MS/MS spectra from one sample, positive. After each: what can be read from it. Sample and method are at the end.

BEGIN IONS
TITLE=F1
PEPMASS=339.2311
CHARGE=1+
105.069 8 C8H9+
129.069 9 C10H9+
131.085 8 C10H11+
133.101 8 C10H13+
143.085 9 C11H11+
145.101 10 C11H13+
155.086 10 C12H11+
157.100 11 C12H13+
169.101 11 C13H13+
171.117 7 C13H15+
181.101 8 C14H13+
183.116 11 C14H15+
185.132 8 C14H17+
195.116 15 C15H15+
197.132 11 C15H17+
209.132 16 C16H17+
211.147 12 C16H19+
223.147 13 C17H19+
225.163 8 C17H21+
237.127 11 C17H17O+
237.163 10 C18H21+
263.179 13 C20H23+ loss of C3H8O2
265.195 51 C20H25+ loss of C3H6O2
279.176 10
279.210 20 C21H27+ loss of C2H4O2
289.195 18 C22H25+ loss of CH6O2
307.205 32 C22H27O+ loss of CH4O
339.232 100 C23H31O2+ precursor
END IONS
The ion is C23H31O2+. Retention time: 18.0 min.

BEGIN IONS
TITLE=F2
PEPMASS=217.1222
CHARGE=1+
119.085 6 C9H11+ loss of C5H6O2
131.085 4 C10H11+ loss of C4H6O2
133.101 3
143.085 4 C11H11+ loss of C3H6O2
145.101 3 C11H13+ loss of C3H4O2
147.080 3 C10H11O+ loss of C4H6O
147.117 2
156.093 7 C12H12+•
157.101 8 C12H13+ loss of C2H4O2
158.109 5
159.081 2
159.117 1
161.059 2
161.096 3 C11H13O+ loss of C3H4O
161.132 1
171.117 44 C13H15+ loss of CH2O2
173.132 5 C13H17+ loss of CO2
174.104 2
175.075 2
175.111 3 C12H15O+ loss of C2H2O
187.075 1
187.112 1
189.092 2
189.127 17 C13H17O+ loss of CO
199.112 6 C14H15O+ loss of H2O
199.148 1
202.099 65 C13H14O2+•
217.122 100 C14H17O2+ precursor
END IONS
The ion is C14H17O2+. Retention time: 17.6 min.

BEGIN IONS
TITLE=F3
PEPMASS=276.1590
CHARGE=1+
146.060 1 C9H8NO+
202.122 2 C13H16NO+ loss of C3H6O2
220.097 2 C12H14NO3+ loss of C4H8
244.133 1 C15H18NO2+ loss of CH4O
261.137 1
276.159 100 C16H22NO3+ precursor
END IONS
The ion is C16H22NO3+. Retention time: 18.0 min.

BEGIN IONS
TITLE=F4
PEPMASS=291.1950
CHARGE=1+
233.153 1
249.185 100 C16H25O2+ loss of C2H2O
291.197 15 C18H27O3+ precursor
END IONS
The ion is C18H27O3+. Retention time: 18.0 min.

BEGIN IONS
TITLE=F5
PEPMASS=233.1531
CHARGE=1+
117.070 3
131.085 4
135.080 4 C9H11O+ loss of C6H10O
145.101 9 C11H13+ loss of C4H8O2
149.059 8 C9H9O2+ loss of C6H12
149.096 6 C10H13O+ loss of C5H8O
159.080 6 C11H11O+ loss of C4H10O
159.117 7 C12H15+ loss of C3H6O2
163.075 6 C10H11O2+ loss of C5H10
163.111 3
173.096 10 C12H13O+ loss of C3H8O
173.132 8 C13H17+ loss of C2H4O2
175.113 3
177.091 18 C11H13O2+ loss of C4H8
178.099 42 C11H14O2+•
187.112 5 C13H15O+ loss of C2H6O
187.148 7 C14H19+ loss of CH2O2
191.107 96 C12H15O2+ loss of C3H6
201.091 3
205.104 10
205.121 12 C13H17O2+ loss of C2H4
205.158 5 C14H21O+ loss of CO
209.038 2
215.107 4
215.143 8 C15H19O+ loss of H2O
218.073 3
218.109 10
233.154 100 C15H21O2+ precursor
END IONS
The ion is C15H21O2+. Retention time: 17.5 min.

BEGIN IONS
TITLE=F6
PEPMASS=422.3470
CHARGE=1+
57.070 3
69.070 14 C5H9+
83.085 18 C6H11+
89.059 100
97.101 17 C7H13+
107.070 9 C4H11O3+
111.117 27 C8H15+
130.086 3
133.086 88
151.096 10 C6H15O4+
177.112 8
195.123 7 C8H19O5+
239.149 23 C10H23O6+
408.001 3
END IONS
Likely formula C22H44O6 ([M+NH4]+, ion C22H48NO6+). Retention time: 18.5 min.
Structure candidates for C22H44O6 [M+NH4]+, most likely first: 14% CCCCCCC=CCCCCOCCOCCOCCOCCOCCO (in silico); 86% not listed

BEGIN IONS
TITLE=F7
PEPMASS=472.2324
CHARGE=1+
81.070 32 C6H9+
95.085 34 C7H11+
109.101 22 C8H13+
121.101 11 C9H13+
123.117 33 C9H15+
135.117 16 C10H15+
137.132 52 C10H17+
149.132 17 C11H17+
222.040 64 C10H8NO5+
234.040 32 C11H8NO5+
250.035 37 C11H8NO6+
262.034 14 C12H8NO6+
268.045 100 C11H10NO7+
280.045 13 C12H10NO7+
284.093 11
318.097 28 C16H16NO6+
330.098 31
336.107 26 C16H18NO7+
348.107 42 C17H18NO7+
350.211 14 C23H28NO2+
372.144 19 C20H22NO6+
390.156 14
392.222 21 C25H30NO3+ loss of CH4O4
410.234 10
428.243 29 C25H34NO5+ loss of CO2
436.211 11 C26H30NO5+ loss of 2 H2O
454.222 29 C26H32NO6+ loss of H2O
472.234 31 C26H34NO7+ precursor
END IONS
Likely formula C26H33NO7 ([M+H]+, ion C26H34NO7+). Retention time: 18.6 min.

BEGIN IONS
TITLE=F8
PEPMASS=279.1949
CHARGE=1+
107.085 16 C8H11+
121.065 19 C8H9O+
121.101 16 C9H13+
135.080 18 C9H11O+
135.117 24 C10H15+
145.101 41 C11H13+
147.117 16 C11H15+
149.096 22 C10H13O+
159.117 29 C12H15+
163.112 99 C11H15O+
165.127 15 C11H17O+
175.112 11 C12H15O+
177.127 18 C12H17O+
177.164 16 C13H21+
179.107 13 C11H15O2+
187.148 26 C14H19+ loss of C3H8O3
191.106 36 C12H15O2+ loss of C5H12O
191.179 14 C14H23+ loss of C3H4O3
193.122 29 C12H17O2+ loss of C5H10O
201.164 40 C15H21+ loss of C2H6O3
205.122 15 C13H17O2+ loss of C4H10O
205.159 40 C14H21O+ loss of C3H6O2
211.148 11 C16H19+ loss of CH8O3
219.174 100 C15H23O+ loss of C2H4O2
229.159 34 C16H21O+ loss of CH6O2
247.169 73 C16H23O2+ loss of CH4O
261.185 16 C17H25O2+ loss of H2O
279.195 65 C17H27O3+ precursor
END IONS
The ion is C17H27O3+. Retention time: 18.0 min.

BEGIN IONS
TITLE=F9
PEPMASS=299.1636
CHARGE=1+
83.049 13 C5H7O+
107.085 13 C8H11+
109.064 10 C7H9O+
121.064 10 C8H9O+
135.081 30 C9H11O+
137.060 26 C8H9O2+
147.080 18 C10H11O+
147.117 11 C11H15+
149.096 41 C10H13O+
159.117 15 C12H15+
161.096 13 C11H13O+
169.101 16 C13H13+
171.117 22 C13H15+
187.112 24 C13H15O+
189.127 22 C13H17O+
197.096 38 C14H13O+
199.111 14 C14H15O+
211.111 12 C15H15O+ loss of C4H8O2
211.148 17 C16H19+ loss of C3H4O3
215.106 84 C14H15O2+ loss of C5H8O
225.091 13 C15H13O2+ loss of C4H10O
225.127 12 C16H17O+ loss of C3H6O2
239.144 20
253.159 25 C18H21O+ loss of CH2O2
253.195 16
257.153 18 C17H21O2+ loss of C2H2O
281.152 19 C19H21O2+ loss of H2O
299.164 100 C19H23O3+ precursor
END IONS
The ion is C19H23O3+. Retention time: 17.6 min.

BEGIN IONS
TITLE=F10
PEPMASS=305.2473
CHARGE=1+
81.070 22 C6H9+
93.069 16 C7H9+
95.085 15 C7H11+
107.085 20 C8H11+
109.101 13 C8H13+
119.086 17 C9H11+
121.101 23 C9H13+
123.117 100 C9H15+
133.101 18 C10H13+
135.117 17 C10H15+
145.101 16 C11H13+
147.116 18 C11H15+
149.095 11 C10H13O+
157.100 11
159.117 15 C12H15+
161.095 11 C11H13O+
163.110 11 C11H15O+
173.131 11
189.162 12
199.147 12
229.195 14 C17H25+ loss of C3H8O2
231.172 13
245.151 11
269.226 15 C20H29+ loss of 2 H2O
275.237 14 C19H31O+ loss of CH2O
287.104 25
287.140 11
287.236 56 C20H31O+ loss of H2O
END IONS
Likely formula C20H32O2 ([M+H]+, ion C20H33O2+). Retention time: 18.3 min.

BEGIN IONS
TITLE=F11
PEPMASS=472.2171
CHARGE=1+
73.064 100 C4H9O+
87.044 11 C4H7O2+
145.086 36 C7H13O3+
149.023 9 C8H5O3+
163.039 23 C9H7O3+
207.066 7 C11H11O4+
221.080 20 C12H13O4+
351.144 9
456.004 7
END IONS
Likely formula C22H30O10 ([M+NH4]+, ion C22H34NO10+). Retention time: 17.6 min.

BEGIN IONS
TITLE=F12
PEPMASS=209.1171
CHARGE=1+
57.070 2 C4H9+
83.049 4 C5H7O+
93.070 1 C7H9+
97.065 2 C6H9O+
107.049 3 C7H7O+
107.085 1 C8H11+
109.028 3 C6H5O2+
111.044 8 C6H7O2+ loss of C6H10O
121.101 2 C9H13+ loss of C3H4O3
125.059 7 C7H9O2+ loss of C5H8O
127.075 1 C7H11O2+ loss of C5H6O
135.044 2 C8H7O2+ loss of C4H10O
135.079 1
135.116 2 C10H15+ loss of C2H2O3
145.101 2 C11H13+ loss of CH2O2 + H2O
149.096 3 C10H13O+ loss of C2H4O2
153.054 13 C8H9O3+ loss of C4H8
153.090 1
163.111 6 C11H15O+ loss of CH2O2
165.090 1 C10H13O2+ loss of C2H4O
167.085 1
179.085 1
181.101 3
181.122 17 C11H17O2+ loss of CO
191.106 12 C12H15O2+ loss of H2O
193.086 2 C11H13O3+ loss of CH4
194.109 3
209.116 100 C12H17O3+ precursor
END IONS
The ion is C12H17O3+. Retention time: 17.8 min.

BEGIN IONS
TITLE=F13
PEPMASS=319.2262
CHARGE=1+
81.070 9 C6H9+
95.086 8 C7H11+
109.101 14 C8H13+
127.112 8 C8H15O+
145.101 10 C11H13+
147.117 80 C11H15+
149.096 8 C10H13O+
149.132 9 C11H17+
157.101 9 C12H13+
159.117 9 C12H15+
163.111 7 C11H15O+
171.117 8 C13H15+
173.133 8 C13H17+
175.148 7 C13H19+
191.143 10 C13H19O+
193.122 9 C12H17O2+
199.147 16 C15H19+
203.143 7 C14H19O+
217.122 8 C14H17O2+
229.194 14 C17H25+ loss of C3H6O3
231.210 26 C17H27+ loss of C3H4O3
245.153 13 C16H21O2+ loss of C4H10O
245.226 15 C18H29+ loss of C2H2O3
255.211 74 C19H27+ loss of CH2O2 + H2O
259.171 8
273.221 100 C19H29O+ loss of CH2O2
287.164 14
301.216 38 C20H29O2+ loss of H2O
END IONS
Likely formula C20H30O3 ([M+H]+, ion C20H31O3+). Retention time: 18.2 min.
Structure candidates for C20H30O3 [M+H]+, most likely first: 19% Isosteviol, CC12CCC3C(CCC4C(C)(C(=O)O)CCCC34C)(CC1=O)C2; 8% CC12CCC3C(CCC4C(C)(C(=O)O)CCCC43C)(C1)C(=O)C2; 5% Steviol, C=C1CC23CCC4C(C)(C(=O)O)CCCC4(C)C2CCC1(O)C3; 68% not listed

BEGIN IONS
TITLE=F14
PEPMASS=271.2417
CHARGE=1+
81.070 8 C6H9+
95.085 9 C7H11+
105.070 3 C8H9+
107.085 6 C8H11+
109.101 8 C8H13+
119.085 6 C9H11+
121.101 8 C9H13+
123.117 6 C9H15+
133.101 5 C10H13+
135.117 8 C10H15+
137.133 3 C10H17+
145.101 6 C11H13+
147.117 9 C11H15+
149.132 6 C11H17+
159.117 7 C12H15+
161.132 8 C12H17+
163.148 9 C12H19+
173.132 9 C13H17+ loss of C7H14
175.148 8 C13H19+ loss of C7H12
177.164 4 C13H21+ loss of C7H10
187.148 11 C14H19+ loss of C6H12
189.164 5 C14H21+ loss of C6H10
201.164 12 C15H21+ loss of C5H10
203.180 3 C15H23+ loss of C5H8
211.111 3
215.179 15 C16H23+ loss of C4H8
229.195 5 C17H25+ loss of C3H6
271.242 100 C20H31+ precursor
END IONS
The ion is C20H31+. Retention time: 17.7 min.

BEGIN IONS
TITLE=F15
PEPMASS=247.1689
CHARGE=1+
93.070 4
95.085 4
105.070 5 C8H9+
107.085 5 C8H11+
117.070 6 C9H9+
119.085 11 C9H11+
121.101 4 C9H13+
131.085 15 C10H11+
133.101 8 C10H13+
135.117 3
145.101 96 C11H13+
146.104 5
147.117 8 C11H15+
159.117 85 C12H15+ loss of C4H8O2
160.120 4
163.112 16 C11H15O+ loss of C5H8O
173.096 7 C12H13O+ loss of C4H10O
173.132 10 C13H17+ loss of C3H6O2
177.091 8 C11H13O2+ loss of C5H10
187.112 4
191.106 66 C12H15O2+ loss of C4H8
192.110 3
201.163 100 C15H21+ loss of CH2O2
202.167 6
205.122 25 C13H17O2+ loss of C3H6
219.174 16 C15H23O+ loss of CO
229.158 5 C16H21O+ loss of H2O
247.169 94 C16H23O2+ precursor
END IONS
The ion is C16H23O2+. Retention time: 18.4 min.

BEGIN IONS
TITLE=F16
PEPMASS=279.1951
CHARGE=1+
107.085 1
119.085 3
121.101 1
131.086 3
133.101 2
145.101 22 C11H13+
146.104 1
147.117 2
159.117 23 C12H15+
160.120 1
163.112 3
173.096 2
173.133 3
177.091 3
187.112 1
191.107 26 C12H15O2+ loss of C5H12O
192.110 2
201.164 38 C15H21+ loss of C2H6O3
202.167 4
205.122 13 C13H17O2+ loss of C4H10O
219.139 2
219.174 10 C15H23O+ loss of C2H4O2
223.075 1
229.159 2
247.169 100 C16H23O2+ loss of CH4O
248.173 8
END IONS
The ion is C17H27O3+. Retention time: 18.4 min.

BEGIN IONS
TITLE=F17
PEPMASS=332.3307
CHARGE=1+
58.065 2 C3H8N+
91.054 27 C7H7+
240.269 42 C16H34N+ loss of C7H8
330.367 1
332.331 100 C23H42N+ precursor
END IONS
Benzyl-dimethyl-tetradecylammonium, CCCCCCCCCCCCCC[N+](C)(C)Cc1ccccc1 or a close isomer (C23H42N, [M]+). Retention time: 17.4 min.
Structure candidates for C23H42N [M]+, most likely first: 97% Benzyl-dimethyl-tetradecylammonium, CCCCCCCCCCCCCC[N+](C)(C)Cc1ccccc1; 3% not listed

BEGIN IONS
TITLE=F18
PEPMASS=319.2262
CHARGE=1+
95.085 23 C7H11+
107.085 23 C8H11+
109.101 18 C8H13+
119.085 20 C9H11+
121.101 20 C9H13+
131.085 22 C10H11+
133.101 29 C10H13+
145.101 24 C11H13+
147.079 19 C10H11O+
159.117 22 C12H15+
161.096 35 C11H13O+
171.117 19 C13H15+
173.132 17 C13H17+
175.111 21 C12H15O+
185.130 17
189.128 24 C13H17O+
199.111 19
199.147 24 C15H19+
213.127 19
217.122 61 C14H17O2+
227.143 21
245.151 18
247.132 26 C15H19O3+ loss of C5H12
259.168 17 C17H23O2+ loss of C3H8O
283.205 31 C20H27O+ loss of 2 H2O
287.163 18
301.216 100 C20H29O2+ loss of H2O
319.223 36 C20H31O3+ precursor
END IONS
The ion is C20H31O3+. Retention time: 17.5 min.

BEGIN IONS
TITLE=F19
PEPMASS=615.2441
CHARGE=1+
66.886 2
147.080 2
149.023 4
257.129 2
271.144 4
425.198 2
439.210 6 C26H31O6+
457.220 4
469.185 4 C27H25N4O4+
475.214 3
483.204 2
483.273 6
484.209 6
493.222 7
495.238 13
498.223 3
500.206 4 C30H30NO6+
509.253 3
519.200 3
521.218 37 C31H29N4O4+ loss of C2H6O4
525.245 4
527.265 30 C31H35N4O4+ loss of C2O4
542.214 2
553.242 27 C32H33N4O5+ loss of CH2O3
571.254 100 C32H35N4O6+ loss of CO2
575.328 2
579.223 7 C33H31N4O6+ loss of 2 H2O
615.248 2 C33H35N4O8+ precursor
END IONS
Likely formula C33H34N4O8 ([M+H]+, ion C33H35N4O8+). Retention time: 17.7 min.

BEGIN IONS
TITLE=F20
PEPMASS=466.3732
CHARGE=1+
57.070 1
69.070 11 C5H9+
71.085 3
83.085 14 C6H11+
85.101 2
87.044 2
89.059 100
97.101 16 C7H13+
107.070 6 C4H11O3+
109.101 3
111.117 23 C8H15+
130.086 3
133.086 75
151.096 4
177.112 12
195.122 3
239.148 4
283.175 9 C12H27O7+
456.002 2
END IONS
Likely formula C24H48O7 ([M+NH4]+, ion C24H52NO7+). Class: Organooxygen compounds. Retention time: 18.5 min.
Structure candidates for C24H48O7 [M+NH4]+, most likely first: 8% CCCCCCCCCCC=COCCOCCOCCOCCOCCOCCO (in silico); 5% OCCOCCOCCOCCOCCOCCOC1CCCCCCCCCCC1 (in silico); 87% not listed

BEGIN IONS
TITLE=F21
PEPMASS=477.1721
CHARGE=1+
73.029 1
73.064 5 C4H9O+
109.064 2
109.100 2
119.085 2
135.080 2
137.095 2
145.085 3
145.100 3
147.117 2
149.095 2
165.090 1
167.068 7 C7H12NaO3+
171.116 2
199.054 1
209.132 2
211.148 1
218.067 1
230.821 2
265.771 1
268.794 2
333.094 100 C15H18NaO7+
335.956 2
345.305 2
384.298 2
477.171 49 C22H30NaO10+ precursor
END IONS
The ion is C22H30NaO10+. Retention time: 17.6 min.

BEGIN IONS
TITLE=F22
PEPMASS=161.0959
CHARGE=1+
91.054 2 C7H7+ loss of C4H6O
93.070 1 C7H9+ loss of C4H4O
105.070 11 C8H9+ loss of C3H4O
115.054 1 C9H7+ loss of C2H6O
117.070 1 C9H9+ loss of C2H4O
118.078 1
121.065 2 C8H9O+ loss of C3H4
128.062 1
131.085 2 C10H11+ loss of CH2O
133.065 2
133.101 15 C10H13+ loss of CO
143.086 1 C11H11+ loss of H2O
146.073 5 C10H10O+•
161.096 100 C11H13O+ precursor
END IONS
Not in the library, but it fragments like 4-Phenyl-3-buten-2-one (CC(=O)C=Cc1ccccc1) offset by +14.0157 = +CH2. So [M+H]+ of C11H12O. Likely change: one more CH2 (methylated form or homolog). The link is tentative. Retention time: 18.6 min.

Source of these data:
Source given for the study: environmental samples
Instrument: Q Exactive
Preparation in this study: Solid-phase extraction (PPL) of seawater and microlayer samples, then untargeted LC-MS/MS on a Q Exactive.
Setting: seaspray mesocosm
Extract: solid-phase extraction (PPL)
Material: dissolved organic matter
Project: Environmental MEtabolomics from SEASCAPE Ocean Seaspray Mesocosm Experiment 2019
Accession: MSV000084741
